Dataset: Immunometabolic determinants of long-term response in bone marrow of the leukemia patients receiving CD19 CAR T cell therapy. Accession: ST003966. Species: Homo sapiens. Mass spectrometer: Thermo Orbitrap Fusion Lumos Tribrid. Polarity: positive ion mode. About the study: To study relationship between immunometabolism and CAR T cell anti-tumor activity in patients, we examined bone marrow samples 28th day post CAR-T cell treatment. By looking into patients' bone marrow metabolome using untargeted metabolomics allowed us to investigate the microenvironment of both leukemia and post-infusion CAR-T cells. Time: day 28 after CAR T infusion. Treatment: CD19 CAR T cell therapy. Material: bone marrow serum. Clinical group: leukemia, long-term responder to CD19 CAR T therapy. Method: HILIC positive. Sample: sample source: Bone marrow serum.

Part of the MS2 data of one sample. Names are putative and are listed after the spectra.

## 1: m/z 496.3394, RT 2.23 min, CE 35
Vs (over 70%): m/z 184.0731 [C5H15NO4P+]
S (30 to 70%): m/z 104.1068 [C5H14NO+]
M (10 to 30%): m/z 86.0962 [C5H12N+]
W (up to 10%): m/z 496.3387 [C24H51NO7P+ (precursor)],124.9996 [C2H6O4P+],60.0806
## 2: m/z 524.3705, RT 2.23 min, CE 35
Vs (over 70%): m/z 184.0731 [C5H15NO4P+]
S (30 to 70%): m/z 104.1068 [C5H14NO+]
M (10 to 30%): m/z 524.3699 [C26H55NO7P+ (precursor)],86.0963 [C5H12N+]
W (up to 10%): m/z 124.9996 [C2H6O4P+],60.0806
## 3: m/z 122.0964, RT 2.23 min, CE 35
Vs (over 70%): m/z 42.0336 [C2H4N+]
S (30 to 70%): m/z 83.0600
W (up to 10%): m/z 107.0599,96.0439,66.0335 [C4H4N+]
## 4: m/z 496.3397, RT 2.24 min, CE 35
Vs (over 70%): m/z 184.0732 [C5H15NO4P+]
S (30 to 70%): m/z 104.1068 [C5H14NO+]
M (10 to 30%): m/z 185.0766,105.1102,86.0963 [C5H12N+]
W (up to 10%): m/z 124.9997 [C2H6O4P+],87.0996,60.0806 [C3H10N+]
## 5: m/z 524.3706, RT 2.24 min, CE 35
Vs (over 70%): m/z 184.0730 [C5H15NO4P+]
S (30 to 70%): m/z 104.1068 [C5H14NO+]
M (10 to 30%): m/z 185.0764,105.1101,86.0962 [C5H12N+]
W (up to 10%): m/z 124.9995 [C2H6O4P+],87.0996,60.0806 [C3H10N+]
## 6: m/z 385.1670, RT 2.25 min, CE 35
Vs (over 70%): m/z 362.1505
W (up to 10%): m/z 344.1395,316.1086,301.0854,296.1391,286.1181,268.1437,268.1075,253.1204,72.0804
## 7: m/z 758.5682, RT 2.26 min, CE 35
Vs (over 70%): m/z 184.0732 [C5H15NO4P+]
M (10 to 30%): m/z 86.0963 [C5H12N+]
W (up to 10%): m/z 758.5678 [C42H81NO8P+ (precursor)],124.9996 [C2H6O4P+]
## 8: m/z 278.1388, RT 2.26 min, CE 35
Vs (over 70%): m/z 149.0957 [C10H13O+],142.0858 [C7H12NO2+],114.0909 [C6H12NO+]
S (30 to 70%): m/z 121.0643 [C8H9O+]
M (10 to 30%): m/z 170.0806 [C8H12NO3+],102.0546 [C4H8NO2+],84.0805 [C5H10N+]
W (up to 10%): m/z 278.1378 [C15H20NO4+ (precursor)],177.0906 [C11H13O2+],159.0806 [C11H11O+],109.0643 [C7H9O+],101.0469,100.0390 [C4H6NO2+],56.0492 [C3H6N+]

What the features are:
1 (496.3394): lysophosphatidylcholine; LPC 16:0; C24H50NO7P; [M+H]+. The spectrum gives chain length, not branching or attachment site.
2 (524.3705): [M+H]+ of LPC 18:0, C26H54NO7P (rule-based lipid annotation).
3 (122.0964): Likely formula C8H11N ([M+H]+, ion C8H12N+).
Possible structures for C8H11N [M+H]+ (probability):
- Phenethylamine, NCCc1ccccc1 9%
- 2,6-Xylidine, Cc1cccc(C)c1N 4%
- none of these 87%
4 (496.3397): Level 3: LPC 16:0 | C24H50NO7P | [M+H]+.
5 (524.3706): lysophosphatidylcholine; LPC 18:0; C26H54NO7P; [M+H]+.
6 (385.1670): No annotation.
7 (758.5682): [M+H]+ of PC 34:2, C42H80NO8P. Estimated probability 0.97.
8 (278.1388): The ion is C15H20NO4+. Class: Carboxylic acids and derivatives. Estimated probability 0.99.
